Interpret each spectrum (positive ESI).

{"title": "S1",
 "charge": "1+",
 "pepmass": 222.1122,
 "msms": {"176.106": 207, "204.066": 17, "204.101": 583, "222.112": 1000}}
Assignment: Likely formula C12H15NO3 ([M+H]+, ion C12H16NO3+). It comes off at 128 s.
Fragment ions: m/z 222.112 precursor; m/z 204.101 C12H14NO2+ loss of H2O; m/z 176.106 C11H14NO+ loss of CH2O2

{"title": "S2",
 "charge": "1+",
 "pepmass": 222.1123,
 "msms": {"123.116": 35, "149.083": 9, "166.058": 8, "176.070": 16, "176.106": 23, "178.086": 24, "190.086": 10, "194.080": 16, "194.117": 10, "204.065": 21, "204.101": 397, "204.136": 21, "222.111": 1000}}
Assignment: Composition C12H16NO3+; not identified further. It comes off at 169 s.
Fragment ions: m/z 222.111 precursor; m/z 204.101 C12H14NO2+ loss of H2O; m/z 194.080 C10H12NO3+ loss of C2H4; m/z 178.086 C10H12NO2+ loss of C2H4O; m/z 176.106 C11H14NO+ loss of CH2O2; m/z 123.116 C9H15+ loss of C3HNO3

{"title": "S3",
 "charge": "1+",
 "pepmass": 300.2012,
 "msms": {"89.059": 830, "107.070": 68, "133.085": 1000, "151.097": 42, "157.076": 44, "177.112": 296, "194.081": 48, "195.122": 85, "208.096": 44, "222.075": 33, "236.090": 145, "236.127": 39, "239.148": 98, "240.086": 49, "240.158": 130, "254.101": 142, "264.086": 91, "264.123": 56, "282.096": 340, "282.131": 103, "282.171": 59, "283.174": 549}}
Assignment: Best structure, with high confidence: Hexaethylene glycol, OCCOCCOCCOCCOCCOCCO (C12H26O7, [M+NH4]+). Likely class: Organooxygen compounds. It comes off at 156 s.
Candidates for C12H26O7 [M+NH4]+, with the chance of each: Hexaethylene glycol, OCCOCCOCCOCCOCCOCCO, p=0.91; other, p=0.09
Fragment ions: m/z 283.174 C12H27O7+ loss of NH3; m/z 239.148 C10H23O6+ (*OCCOCCOCCOCCOCCO); m/z 195.122 C8H19O5+ (*OCCOCCOCCOCCO); m/z 151.097 C6H15O4+ (*OCCOCCOCCO); m/z 133.085 C6H13O3+ (*CCOCCOCCO); m/z 107.070 C4H11O3+ (*OCCOCCO); m/z 89.059 C4H9O2+ (*CCOCCO)

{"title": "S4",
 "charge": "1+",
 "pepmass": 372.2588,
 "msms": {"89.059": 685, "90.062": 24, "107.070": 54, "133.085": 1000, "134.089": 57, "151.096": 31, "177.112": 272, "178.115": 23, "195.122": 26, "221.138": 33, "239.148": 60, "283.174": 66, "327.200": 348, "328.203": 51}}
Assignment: Likely formula C16H34O8 ([M+NH4]+, ion C16H38NO8+). Likely class: Organooxygen compounds. It comes off at 176 s.
Candidates for C16H34O8 [M+NH4]+, with the chance of each: CCOCCOCCOCCOCCOCCOCCOCCO, p=0.30; other, p=0.70
Fragment ions: m/z 327.200 C14H31O8+ loss of C2H7N; m/z 283.174 C12H27O7+ loss of C4H11NO; m/z 239.148 C10H23O6+ loss of C6H15NO2; m/z 177.112 C8H17O4+ loss of C8H21NO4; m/z 133.085 C6H13O3+; m/z 107.070 C4H11O3+; m/z 89.059 C4H9O2+

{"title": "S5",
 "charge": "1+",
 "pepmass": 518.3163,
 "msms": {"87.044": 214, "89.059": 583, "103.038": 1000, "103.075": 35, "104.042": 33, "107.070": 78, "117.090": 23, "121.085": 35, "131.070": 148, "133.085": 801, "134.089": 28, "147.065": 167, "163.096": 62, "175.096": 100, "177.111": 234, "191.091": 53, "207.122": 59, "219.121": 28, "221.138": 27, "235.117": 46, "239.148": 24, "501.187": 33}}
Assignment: Likely formula C22H44O12 ([M+NH4]+, ion C22H48NO12+). Likely class: Carboxylic acids and derivatives. It comes off at 224 s.
Candidates for C22H44O12 [M+NH4]+, with the chance of each: CCOC(=O)COCCOCCOCCOCCOCCOCCOCCOCCOCCO (in silico), p=0.20; COC(=O)CCOCCOCCOCCOCCOCCOCCOCCOCCOCCO, p=0.03; other, p=0.77
Fragment ions: m/z 235.117 C10H19O6+; m/z 207.122 C9H19O5+; m/z 191.091 C8H15O5+; m/z 177.111 C8H17O4+; m/z 175.096 C8H15O4+; m/z 163.096 C7H15O4+; m/z 147.065 C6H11O4+; m/z 133.085 C6H13O3+; m/z 131.070 C6H11O3+; m/z 107.070 C4H11O3+; m/z 103.038 C4H7O3+; m/z 89.059 C4H9O2+; m/z 87.044 C4H7O2+

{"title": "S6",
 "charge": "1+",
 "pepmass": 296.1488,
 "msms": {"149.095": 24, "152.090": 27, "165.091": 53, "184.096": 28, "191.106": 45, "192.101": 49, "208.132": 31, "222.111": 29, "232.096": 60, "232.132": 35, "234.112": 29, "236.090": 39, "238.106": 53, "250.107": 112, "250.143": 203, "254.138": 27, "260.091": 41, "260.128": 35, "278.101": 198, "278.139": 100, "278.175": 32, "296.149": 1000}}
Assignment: Likely formula C15H21NO5 ([M+H]+, ion C15H22NO5+). It comes off at 171 s.
Fragment ions: m/z 296.149 precursor; m/z 260.128 C15H18NO3+ loss of 2 H2O; m/z 254.138 C13H20NO4+ loss of C2H2O; m/z 250.143 C14H20NO3+ loss of CH2O2; m/z 250.107 C13H16NO4+ loss of C2H6O; m/z 238.106 C12H16NO4+ loss of C3H6O; m/z 236.090 C12H14NO4+ loss of C3H8O; m/z 234.112 C13H16NO3+ loss of C2H6O2; m/z 232.132 C14H18NO2+ loss of CH2O2 + H2O; m/z 232.096 C13H14NO3+ loss of C2H8O2; m/z 222.111 C12H16NO3+ loss of C3H6O2; m/z 208.132 C12H18NO2+ loss of C3H4O3; m/z 192.101 C11H14NO2+ loss of C4H8O3; m/z 191.106 C12H15O2+ loss of C3H7NO3; m/z 184.096 C9H14NO3+ loss of C6H8O2; m/z 165.091 C10H13O2+ loss of C5H9NO3; m/z 149.095 C10H13O+ loss of C5H9NO4

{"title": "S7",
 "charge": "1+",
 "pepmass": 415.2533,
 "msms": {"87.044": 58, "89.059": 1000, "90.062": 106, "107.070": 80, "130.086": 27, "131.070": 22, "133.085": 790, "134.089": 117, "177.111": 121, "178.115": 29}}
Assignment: Level 3: C18H38O10 | [M+H]+ | Nonaethylene glycol or isomer | OCCOCCOCCOCCOCCOCCOCCOCCOCCO. It comes off at 207 s.
Fragment ions: m/z 177.111 C8H17O4+; m/z 133.085 C6H13O3+; m/z 131.070 C6H11O3+; m/z 107.070 C4H11O3+; m/z 89.059 C4H9O2+; m/z 87.044 C4H7O2+

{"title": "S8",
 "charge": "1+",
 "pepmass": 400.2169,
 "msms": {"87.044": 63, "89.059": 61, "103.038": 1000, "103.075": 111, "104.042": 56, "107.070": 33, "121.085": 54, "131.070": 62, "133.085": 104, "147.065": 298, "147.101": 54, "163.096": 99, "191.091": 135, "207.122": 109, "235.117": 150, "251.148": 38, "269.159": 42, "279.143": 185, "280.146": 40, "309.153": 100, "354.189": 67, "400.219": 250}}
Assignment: Likely formula C16H30O10 ([M+NH4]+, ion C16H34NO10+). Likely class: Carboxylic acids and derivatives. It comes off at 182 s.
Candidates for C16H30O10 [M+NH4]+, with the chance of each: COC(=O)CCOCCOCCOCCOCCOCCOCC(=O)O, p=0.14; CCOC(=O)COCCOCCOCCOCCOCCOCC(=O)O (in silico), p=0.11; other, p=0.75
Fragment ions: m/z 400.219 precursor; m/z 309.153 C13H25O8+ loss of C3H9NO2; m/z 279.143 C12H23O7+ loss of C4H11NO3; m/z 235.117 C10H19O6+ loss of C6H15NO4; m/z 207.122 C9H19O5+ loss of C7H15NO5; m/z 191.091 C8H15O5+; m/z 163.096 C7H15O4+; m/z 147.101 C7H15O3+; m/z 147.065 C6H11O4+; m/z 133.085 C6H13O3+; m/z 131.070 C6H11O3+; m/z 121.085 C5H13O3+; m/z 103.075 C5H11O2+; m/z 103.038 C4H7O3+; m/z 89.059 C4H9O2+; m/z 87.044 C4H7O2+

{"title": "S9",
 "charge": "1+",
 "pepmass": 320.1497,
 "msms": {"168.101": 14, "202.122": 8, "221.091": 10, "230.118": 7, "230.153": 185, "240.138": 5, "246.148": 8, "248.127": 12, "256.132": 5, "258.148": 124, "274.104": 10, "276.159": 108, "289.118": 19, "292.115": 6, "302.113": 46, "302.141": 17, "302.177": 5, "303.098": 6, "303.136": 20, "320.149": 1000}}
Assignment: Composition C17H22NO5+; not identified further. It comes off at 148 s.
Fragment ions: m/z 320.149 precursor; m/z 302.113 C17H18O5+•; m/z 276.159 C16H22NO3+ loss of CO2; m/z 258.148 C16H20NO2+ loss of CH2O3; m/z 248.127 C14H18NO3+ loss of C3H4O2; m/z 246.148 C15H20NO2+ loss of C2H2O3; m/z 230.153 C15H20NO+ loss of C2H2O4; m/z 202.122 C13H16NO+ loss of C4H6O4; m/z 168.101 C9H14NO2+ loss of C8H8O3

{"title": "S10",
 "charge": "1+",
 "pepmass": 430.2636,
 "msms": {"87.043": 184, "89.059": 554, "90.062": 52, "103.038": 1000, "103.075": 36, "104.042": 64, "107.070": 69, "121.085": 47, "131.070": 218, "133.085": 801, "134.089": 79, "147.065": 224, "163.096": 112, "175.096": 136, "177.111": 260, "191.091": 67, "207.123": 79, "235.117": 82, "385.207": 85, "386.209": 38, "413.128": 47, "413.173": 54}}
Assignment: Likely formula C18H36O10 ([M+NH4]+, ion C18H40NO10+). It comes off at 196 s.
Candidates for C18H36O10 [M+NH4]+, with the chance of each: CCOC(=O)COCCOCCOCCOCCOCCOCCOCCO, p=0.35; COC(=O)CCOCCOCCOCCOCCOCCOCCOCCO, p=0.13; other, p=0.52
Fragment ions: m/z 235.117 C10H19O6+ loss of C8H21NO4; m/z 207.123 C9H19O5+; m/z 191.091 C8H15O5+; m/z 177.111 C8H17O4+; m/z 175.096 C8H15O4+; m/z 163.096 C7H15O4+; m/z 147.065 C6H11O4+; m/z 133.085 C6H13O3+; m/z 131.070 C6H11O3+; m/z 121.085 C5H13O3+; m/z 107.070 C4H11O3+; m/z 103.038 C4H7O3+; m/z 89.059 C4H9O2+; m/z 87.043 C4H7O2+

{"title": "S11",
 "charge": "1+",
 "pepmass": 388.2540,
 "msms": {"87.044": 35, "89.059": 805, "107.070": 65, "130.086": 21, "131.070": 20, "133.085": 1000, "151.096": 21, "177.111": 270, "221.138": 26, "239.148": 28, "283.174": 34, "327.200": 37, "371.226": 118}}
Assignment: Best structure, with high confidence: Octaethylene glycol, OCCOCCOCCOCCOCCOCCOCCOCCO (C16H34O9, [M+NH4]+). Likely class: Organooxygen compounds. It comes off at 193 s.
Candidates for C16H34O9 [M+NH4]+, with the chance of each: Octaethylene glycol, OCCOCCOCCOCCOCCOCCOCCOCCO, p=0.90; other, p=0.10
Fragment ions: m/z 371.226 C16H35O9+ loss of NH3; m/z 177.111 C8H17O4+ (*CCOCCOCCOCCO); m/z 133.085 C6H13O3+ (*CCOCCOCCO); m/z 107.070 C4H11O3+ (*OCCOCCO); m/z 89.059 C4H9O2+ (*CCOCCO)

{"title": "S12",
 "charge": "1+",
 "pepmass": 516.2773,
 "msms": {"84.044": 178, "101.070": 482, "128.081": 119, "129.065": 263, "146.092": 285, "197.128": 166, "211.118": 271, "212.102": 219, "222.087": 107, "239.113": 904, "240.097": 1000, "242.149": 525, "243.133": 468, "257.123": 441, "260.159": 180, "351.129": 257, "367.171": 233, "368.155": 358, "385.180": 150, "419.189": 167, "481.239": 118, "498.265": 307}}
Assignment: Likely formula C21H37N7O8 ([M+H]+, ion C21H38N7O8+). Likely class: Polypeptides. It comes off at 118 s.
Candidates for C21H37N7O8 [M+H]+, with the chance of each: CC(C)CC(NC(=O)C(CCC(N)=O)NC(=O)C(CCC(N)=O)NC(=O)C(N)CCC(N)=O)C(=O)O (in silico), p=0.07; CCC(C)C(NC(=O)C(CCC(N)=O)NC(=O)C(CCC(N)=O)NC(=O)C(N)CCC(N)=O)C(=O)O (in silico), p=0.05; other, p=0.88
Fragment ions: m/z 498.265 C21H36N7O7+ loss of H2O; m/z 481.239 C21H33N6O7+ loss of H2O + NH3; m/z 419.189 C18H25N7O5+•; m/z 385.180 C15H25N6O6+ loss of C6H13NO2; m/z 368.155 C15H22N5O6+ loss of C6H16N2O2; m/z 367.171 C15H23N6O5+ loss of C6H15NO3; m/z 351.129 C17H21NO7+•; m/z 260.159 C11H22N3O4+; m/z 257.123 C10H17N4O4+; m/z 243.133 C11H19N2O4+; m/z 242.149 C11H20N3O3+; m/z 240.097 C10H14N3O4+; m/z 239.113 C10H15N4O3+; m/z 222.087 C10H12N3O3+; m/z 212.102 C9H14N3O3+; m/z 211.118 C9H15N4O2+; m/z 197.128 C10H17N2O2+; m/z 146.092 C5H12N3O2+; m/z 129.065 C5H9N2O2+; m/z 128.081 C5H10N3O+; m/z 101.070 C4H9N2O+; m/z 84.044 C4H6NO+

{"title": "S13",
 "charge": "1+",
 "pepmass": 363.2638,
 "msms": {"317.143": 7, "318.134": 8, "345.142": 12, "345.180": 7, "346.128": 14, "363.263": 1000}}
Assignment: Unassigned. It comes off at 217 s.

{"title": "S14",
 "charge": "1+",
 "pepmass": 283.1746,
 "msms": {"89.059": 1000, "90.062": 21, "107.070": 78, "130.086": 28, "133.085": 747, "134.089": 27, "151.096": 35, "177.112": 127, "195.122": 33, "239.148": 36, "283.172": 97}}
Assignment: Hexaethylene glycol, C12H26O7, [M+H]+, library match (level 2). SMILES OCCOCCOCCOCCOCCOCCO A positional isomer or stereoisomer could give the same spectrum. It comes off at 155 s.
Fragment ions: m/z 283.172 precursor; m/z 239.148 C10H23O6+ loss of C2H4O; m/z 195.122 C8H19O5+ (*OCCOCCOCCOCCO); m/z 177.112 C8H17O4+ (*CCOCCOCCOCCO); m/z 151.096 C6H15O4+ (*OCCOCCOCCO); m/z 133.085 C6H13O3+ (*CCOCCOCCO); m/z 89.059 C4H9O2+ (*CCOCCO)

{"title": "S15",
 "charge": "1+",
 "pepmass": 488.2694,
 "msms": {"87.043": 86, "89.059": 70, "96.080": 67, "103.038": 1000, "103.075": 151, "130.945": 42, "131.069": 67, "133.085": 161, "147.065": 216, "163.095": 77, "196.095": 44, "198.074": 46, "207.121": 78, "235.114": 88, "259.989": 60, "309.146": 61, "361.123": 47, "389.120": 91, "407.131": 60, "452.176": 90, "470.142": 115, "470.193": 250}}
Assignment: Likely formula C20H38O12 ([M+NH4]+, ion C20H42NO12+). Likely class: Carboxylic acids and derivatives. It comes off at 216 s.
Candidates for C20H38O12 [M+NH4]+, with the chance of each: CC(=O)OCCOCCOCCOCCOCCOCCOCCOCCOCC(=O)O, p=0.07; COC(=O)CCOCCOCCOCCOCCOCCOCCOCCOCC(=O)O, p=0.04; other, p=0.89
Fragment ions: m/z 207.121 C9H19O5+; m/z 163.095 C7H15O4+; m/z 147.065 C6H11O4+; m/z 133.085 C6H13O3+; m/z 131.069 C6H11O3+; m/z 103.075 C5H11O2+; m/z 103.038 C4H7O3+; m/z 89.059 C4H9O2+; m/z 87.043 C4H7O2+

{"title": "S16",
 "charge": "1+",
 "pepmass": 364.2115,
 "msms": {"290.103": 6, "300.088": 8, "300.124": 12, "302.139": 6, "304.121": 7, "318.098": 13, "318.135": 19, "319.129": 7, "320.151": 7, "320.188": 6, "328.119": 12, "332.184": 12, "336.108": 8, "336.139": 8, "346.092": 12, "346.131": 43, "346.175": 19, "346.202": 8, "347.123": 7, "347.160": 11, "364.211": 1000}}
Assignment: Unassigned. It comes off at 169 s.

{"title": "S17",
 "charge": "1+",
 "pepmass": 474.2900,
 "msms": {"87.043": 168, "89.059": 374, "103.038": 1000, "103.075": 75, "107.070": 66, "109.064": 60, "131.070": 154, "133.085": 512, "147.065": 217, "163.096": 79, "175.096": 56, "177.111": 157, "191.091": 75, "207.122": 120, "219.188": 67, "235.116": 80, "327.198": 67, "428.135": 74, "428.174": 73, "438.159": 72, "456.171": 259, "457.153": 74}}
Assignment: Likely formula C20H40O11 ([M+NH4]+, ion C20H44NO11+). It comes off at 213 s.
Candidates, with the chance of each: CCOC(=O)COCCOCCOCCOCCOCCOCCOCCOCCO as [M+NH4]+ (in silico), p=0.12; COC(=O)CCOCCOCCOCCOCCOCCOCCOCCOCCO as [M+NH4]+, p=0.04; NOCCOCCOCCOCCOCCOCCOCCOCCOCCOCCO as [M+H]+, p=0.04; other, p=0.80
Fragment ions: m/z 235.116 C10H19O6+; m/z 207.122 C9H19O5+; m/z 191.091 C8H15O5+; m/z 177.111 C8H17O4+; m/z 175.096 C8H15O4+; m/z 163.096 C7H15O4+; m/z 147.065 C6H11O4+; m/z 133.085 C6H13O3+; m/z 131.070 C6H11O3+; m/z 109.064 C7H9O+; m/z 107.070 C4H11O3+; m/z 103.075 C5H11O2+; m/z 103.038 C4H7O3+; m/z 89.059 C4H9O2+; m/z 87.043 C4H7O2+

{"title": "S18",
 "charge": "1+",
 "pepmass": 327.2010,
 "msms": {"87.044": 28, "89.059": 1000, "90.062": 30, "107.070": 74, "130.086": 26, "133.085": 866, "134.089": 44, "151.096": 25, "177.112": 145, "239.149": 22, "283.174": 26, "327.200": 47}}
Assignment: Composition C14H31O8+; not identified further. It comes off at 176 s.
Fragment ions: m/z 327.200 precursor; m/z 177.112 C8H17O4+ loss of C6H14O4; m/z 133.085 C6H13O3+ loss of C8H18O5; m/z 107.070 C4H11O3+; m/z 89.059 C4H9O2+

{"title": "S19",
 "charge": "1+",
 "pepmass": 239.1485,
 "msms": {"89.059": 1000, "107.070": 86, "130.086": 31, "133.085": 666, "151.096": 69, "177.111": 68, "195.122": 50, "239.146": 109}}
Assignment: Composition C10H23O6+; not identified further. Possibly formed in the source. It comes off at 128 s.
Fragment ions: m/z 239.146 precursor; m/z 195.122 C8H19O5+ loss of C2H4O; m/z 177.111 C8H17O4+ loss of C2H6O2; m/z 151.096 C6H15O4+ loss of C4H8O2; m/z 133.085 C6H13O3+ loss of C4H10O3; m/z 107.070 C4H11O3+ loss of C6H12O3; m/z 89.059 C4H9O2+ loss of C6H14O4

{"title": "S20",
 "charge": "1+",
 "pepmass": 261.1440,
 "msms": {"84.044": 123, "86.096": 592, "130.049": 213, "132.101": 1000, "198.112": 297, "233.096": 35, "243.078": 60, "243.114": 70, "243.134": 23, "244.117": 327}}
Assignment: Level 2: gamma-Glutamylleucine | C11H20N2O5 | [M+H]+ | CC(C)CC(NC(=O)CCC(N)C(=O)O)C(=O)O No standard was run, so an isomer is possible. (Carboxylic acids and derivatives). It comes off at 139 s.
Fragment ions: m/z 244.117 C11H18NO5+ loss of NH3; m/z 198.112 C10H16NO3+ loss of CH5NO2; m/z 132.101 C6H14NO2+ loss of C5H7NO3; m/z 130.049 C5H8NO3+ loss of C6H13NO2; m/z 86.096 C5H12N+ loss of C6H9NO5; m/z 84.044 C4H6NO+ loss of C7H15NO4

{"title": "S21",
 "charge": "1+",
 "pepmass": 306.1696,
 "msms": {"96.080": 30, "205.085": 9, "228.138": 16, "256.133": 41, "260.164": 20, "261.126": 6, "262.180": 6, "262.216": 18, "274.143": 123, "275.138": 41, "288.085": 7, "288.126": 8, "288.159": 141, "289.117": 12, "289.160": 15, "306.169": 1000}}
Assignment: Likely formula C17H23NO4 ([M+H]+, ion C17H24NO4+). It comes off at 191 s.
Candidates for C17H23NO4 [M+H]+, with the chance of each: COC1CC=C2CCN3CCCC4(O)COC(=O)C=C4C23C1, p=0.21; COC1CC=C2CCN3CCCC4(CO)OC(=O)C=C4C23C1, p=0.06; CCC1=CC2CC3(OC(=O)C=C13)C1CCC(C(OC)OC)N21, p=0.04; COC(=O)CCC1CC2=CC(=O)OC23CC1N1CCCCC13 (in silico), p=0.03; other, p=0.66
Fragment ions: m/z 306.169 precursor; m/z 288.159 C17H22NO3+ loss of H2O; m/z 274.143 C16H20NO3+ loss of CH4O; m/z 262.180 C16H24NO2+ loss of CO2; m/z 260.164 C16H22NO2+ loss of CH2O2; m/z 256.133 C16H18NO2+ loss of CH6O2; m/z 228.138 C15H18NO+ loss of C2H6O3; m/z 205.085 C12H13O3+ loss of C5H11NO; m/z 96.080 C6H10N+

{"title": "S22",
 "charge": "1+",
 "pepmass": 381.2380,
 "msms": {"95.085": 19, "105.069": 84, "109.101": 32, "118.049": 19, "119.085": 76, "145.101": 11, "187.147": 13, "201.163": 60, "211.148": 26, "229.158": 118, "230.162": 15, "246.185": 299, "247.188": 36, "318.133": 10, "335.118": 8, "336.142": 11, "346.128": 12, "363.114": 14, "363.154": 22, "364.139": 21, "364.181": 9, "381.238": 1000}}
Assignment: Formula only (level 4): C20H32N2O5, [M+H]+. It comes off at 190 s.
Fragment ions: m/z 381.238 precursor; m/z 246.185 C16H24NO+ loss of C4H9NO4; m/z 229.158 C16H21O+ loss of C4H12N2O4; m/z 201.163 C15H21+ loss of C5H12N2O5; m/z 187.147 C14H19+ loss of C6H14N2O5; m/z 119.085 C9H11+; m/z 118.049 C4H8NO3+; m/z 109.101 C8H13+; m/z 105.069 C8H9+; m/z 95.085 C7H11+

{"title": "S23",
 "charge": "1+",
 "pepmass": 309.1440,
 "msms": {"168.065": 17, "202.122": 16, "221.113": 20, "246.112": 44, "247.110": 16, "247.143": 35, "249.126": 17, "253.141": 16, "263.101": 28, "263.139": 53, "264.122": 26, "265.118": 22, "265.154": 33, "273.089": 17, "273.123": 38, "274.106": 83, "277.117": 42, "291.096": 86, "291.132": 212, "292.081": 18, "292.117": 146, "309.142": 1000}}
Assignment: Composition C15H21N2O5+; not identified further. It comes off at 147 s.
Fragment ions: m/z 309.142 precursor; m/z 292.117 C15H18NO5+ loss of NH3; m/z 291.132 C15H19N2O4+ loss of H2O; m/z 277.117 C14H17N2O4+ loss of CH4O; m/z 274.106 C15H16NO4+ loss of H2O + NH3; m/z 273.123 C15H17N2O3+ loss of 2 H2O; m/z 265.154 C14H21N2O3+ loss of CO2; m/z 264.122 C14H18NO4+ loss of CH3NO; m/z 263.139 C14H19N2O3+ loss of CH2O2; m/z 263.101 C13H15N2O4+ loss of C2H6O; m/z 247.143 C14H19N2O2+ loss of CH2O3; m/z 246.112 C14H16NO3+ loss of CH5NO2; m/z 221.113 C8H17N2O5+ loss of C7H4; m/z 202.122 C13H16NO+ loss of C2H5NO4; m/z 168.065 C8H10NO3+ loss of C7H11NO2

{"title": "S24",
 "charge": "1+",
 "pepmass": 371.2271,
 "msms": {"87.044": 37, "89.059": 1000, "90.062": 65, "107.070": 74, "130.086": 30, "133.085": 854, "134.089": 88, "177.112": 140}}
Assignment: Composition C16H35O9+; not identified further. Likely class: Organooxygen compounds. It comes off at 192 s.
Fragment ions: m/z 177.112 C8H17O4+ loss of C8H18O5; m/z 133.085 C6H13O3+; m/z 107.070 C4H11O3+; m/z 89.059 C4H9O2+

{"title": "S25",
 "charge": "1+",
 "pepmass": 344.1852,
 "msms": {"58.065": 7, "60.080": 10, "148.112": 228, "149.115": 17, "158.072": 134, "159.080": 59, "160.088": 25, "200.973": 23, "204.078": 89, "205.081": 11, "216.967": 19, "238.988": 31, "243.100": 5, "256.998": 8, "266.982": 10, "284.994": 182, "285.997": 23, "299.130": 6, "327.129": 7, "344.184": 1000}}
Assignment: No confident match or formula. It comes off at 218 s.

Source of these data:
Source given for the study: environmental samples
Acquired on: LTQ Orbitrap Elite
Sample: method: LC-MS/MS positive mode, LTQ Orbitrap Elite; latitude and longitude as deposited: 32.63 N, 117.14 W; extract: PPL solid-phase extraction; material: seawater or river water; setting: surf zone
Dataset: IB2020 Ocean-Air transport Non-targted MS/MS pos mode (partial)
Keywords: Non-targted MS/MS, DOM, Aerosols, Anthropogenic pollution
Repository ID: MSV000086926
